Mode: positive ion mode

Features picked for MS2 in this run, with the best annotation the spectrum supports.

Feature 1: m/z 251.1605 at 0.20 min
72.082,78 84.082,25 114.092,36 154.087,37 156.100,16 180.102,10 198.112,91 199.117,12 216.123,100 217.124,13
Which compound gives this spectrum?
C10H23N2O5+; most likely C10H22N2O5 as [M+H]+. No structure assigned. Likely class: Organooxygen compounds.
Fragment ions: 216.123 C10H18NO4+; 198.112 C10H16NO3+; 180.102 C10H14NO2+; 154.087 C8H12NO2+; 114.092 C6H12NO+; 84.082 C5H10N+
Structure candidates for C10H22N2O5 [M+H]+, most likely first: NCCCCNCC(=O)C(O)C(O)C(O)CO (in silico): 0.10; NCCCCNCC1(O)OCC(O)C(O)C1O (in silico): 0.06; NCCCCNC(C=O)C(O)C(O)C(O)CO (in silico): 0.04; not listed: 0.80

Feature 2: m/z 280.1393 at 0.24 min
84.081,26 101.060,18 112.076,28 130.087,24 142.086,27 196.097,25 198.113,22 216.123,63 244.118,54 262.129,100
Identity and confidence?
C11H22NO7+; most likely C11H21NO7 as [M+H]+. No structure assigned. Likely class: Carboxylic acids and derivatives.
Fragment ions: 262.129 C11H20NO6+; 244.118 C11H18NO5+; 216.123 C10H18NO4+; 198.113 C10H16NO3+; 196.097 C10H14NO3+; 142.086 C7H12NO2+; 130.087 C6H12NO2+; 112.076 C6H10NO+; 101.060 C5H9O2+; 84.081 C5H10N+
Structure candidates for C11H21NO7 [M+H]+, most likely first: N-(1-Deoxy-1-fructosyl)valine, CC(C)C(NCC1(O)OC(CO)C(O)C1O)C(=O)O: 0.15; CC(C)C(NCC(=O)C(O)C(O)C(O)CO)C(=O)O: 0.08; N-(1-deoxy-fructopyranos-1-yl)-valine betaine, CC(C)C(NCC1(O)OCC(O)C(O)C1O)C(=O)O: 0.07; not listed: 0.70

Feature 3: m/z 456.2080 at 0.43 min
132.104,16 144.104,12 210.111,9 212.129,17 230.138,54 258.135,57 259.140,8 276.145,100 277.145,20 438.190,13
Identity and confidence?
C18H34NO12+; most likely C18H33NO12 as [M+H]+. No structure assigned.
Fragment ions: 276.145 C12H22NO6+; 258.135 C12H20NO5+; 230.138 C11H20NO4+; 212.129 C11H18NO3+
Structure candidates for C18H33NO12 [M+H]+, most likely first: CC(C)CC(NCC1(O)OCC(O)C(OC2OC(CO)C(O)C(O)C2O)C1O)C(=O)O: 0.23; CC(C)CC(NCC1(O)OC(CO)C(OC2OC(CO)C(O)C(O)C2O)C1O)C(=O)O: 0.13; not listed: 0.64

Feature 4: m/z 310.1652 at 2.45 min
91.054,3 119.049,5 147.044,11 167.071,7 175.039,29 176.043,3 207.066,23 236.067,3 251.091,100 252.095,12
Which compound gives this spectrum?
C16H24NO5, seen as [M]+. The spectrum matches Sinapine, C(C[N+](C)(C)C)OC(=O)C=Cc1cc(OC)c(O)c(OC)c1 (MSI level 2). Compound class: Cinnamic acids and derivatives.
Fragment ions: 251.091 C13H15O5+ from *CCOC(=O)C=Cc1cc(OC)c(O)c(OC)c1; 207.066 C11H11O4+ from *C(=O)C=Cc1cc(OC)c(O)c(OC)c1; 147.044 C9H7O2+ coumaroyl acylium; 119.049 C8H7O+

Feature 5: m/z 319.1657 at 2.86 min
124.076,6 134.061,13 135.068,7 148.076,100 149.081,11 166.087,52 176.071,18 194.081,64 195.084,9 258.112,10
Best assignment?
C17H23N2O4+; most likely C17H22N2O4 as [M+H]+. No structure assigned.
Fragment ions: 258.112 C15H16NO3+; 194.081 C10H12NO3+; 176.071 C10H10NO2+; 166.087 C9H12NO2+; 148.076 C9H10NO+; 134.061 C8H8NO+; 124.076 C7H10NO+

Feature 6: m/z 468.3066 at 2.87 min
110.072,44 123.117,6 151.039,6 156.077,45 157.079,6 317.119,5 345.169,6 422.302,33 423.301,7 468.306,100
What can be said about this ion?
C24H42N3O6+; most likely C24H41N3O6 as [M+H]+. No structure assigned.
Fragment ions: 468.306 precursor; 422.302 C23H40N3O4+; 156.077 C6H10N3O2+; 151.039 C8H7O3+; 123.117 C9H15+

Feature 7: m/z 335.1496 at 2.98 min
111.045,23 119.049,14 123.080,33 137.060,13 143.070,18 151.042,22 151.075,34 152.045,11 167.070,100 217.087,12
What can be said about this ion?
Composition C18H23O6+; not identified further.
Fragment ions: 217.087 C13H13O3+; 167.070 C9H11O3+; 151.075 C9H11O2+; 143.070 C7H11O3+; 137.060 C8H9O2+; 123.080 C8H11O+; 119.049 C8H7O+
Structure candidates for C18H22O6 [M+H]+, most likely first: COC1(C)C(O)C(=O)C(C)=C2OCc3c(C)cc(O)c(C)c3OC21: 0.22; not listed: 0.78

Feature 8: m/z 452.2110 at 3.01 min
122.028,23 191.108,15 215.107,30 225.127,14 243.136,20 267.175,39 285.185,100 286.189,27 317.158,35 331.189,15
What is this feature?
C23H34NO6S+; most likely C23H33NO6S as [M+H]+. No structure assigned. Likely class: Prenol lipids.
Fragment ions: 317.158 C19H25O2S+; 285.185 C19H25O2+; 267.175 C19H23O+; 225.127 C16H17O+; 215.107 C14H15O2+; 191.108 C12H15O2+; 122.028 C3H8NO2S+

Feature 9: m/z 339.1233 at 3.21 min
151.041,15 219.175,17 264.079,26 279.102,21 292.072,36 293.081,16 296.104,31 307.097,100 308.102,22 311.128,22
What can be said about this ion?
Composition C20H19O5+; not identified further.
Fragment ions: 311.128 C19H19O4+; 307.097 C19H15O4+; 296.104 C18H16O4+•; 293.081 C18H13O4+; 279.102 C18H15O3+; 264.079 C17H12O3+•

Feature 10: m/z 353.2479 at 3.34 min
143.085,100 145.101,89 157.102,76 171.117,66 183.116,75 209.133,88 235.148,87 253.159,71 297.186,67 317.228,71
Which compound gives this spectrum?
Composition C24H33O2+; not identified further. Likely class: Steroids and steroid derivatives. May be an in-source fragment.
Fragment ions: 317.228 C24H29+; 297.186 C20H25O2+; 253.159 C18H21O+; 235.148 C18H19+; 209.133 C16H17+; 183.116 C14H15+; 171.117 C13H15+; 157.102 C12H13+; 145.101 C11H13+; 143.085 C11H11+

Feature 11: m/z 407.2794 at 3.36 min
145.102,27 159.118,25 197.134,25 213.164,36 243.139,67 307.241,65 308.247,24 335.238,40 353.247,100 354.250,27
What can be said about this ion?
C24H38O5, seen as [M+H]+. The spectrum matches 3-alpha-7-beta-12-keto, CC(CCC(=O)O)C1CCC2C3C(O)CC4CC(O)CCC4(C)C3CC(=O)C12C (MSI level 2). Class: Steroids and steroid derivatives.
Fragment ions: 353.247 C24H33O2+; 335.238 C24H31O+; 307.241 C23H31+; 213.164 C16H21+; 197.134 C15H17+; 159.118 C12H15+; 145.102 C11H13+

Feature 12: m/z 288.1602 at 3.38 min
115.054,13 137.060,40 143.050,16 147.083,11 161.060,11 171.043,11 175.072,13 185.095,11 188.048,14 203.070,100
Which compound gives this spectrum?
Composition C17H22NO3+; not identified further. Likely class: Phenols.
Fragment ions: 203.070 C12H11O3+; 188.048 C11H8O3+•; 171.043 C11H7O2+; 161.060 C10H9O2+; 143.050 C10H7O+; 137.060 C8H9O2+; 115.054 C9H7+
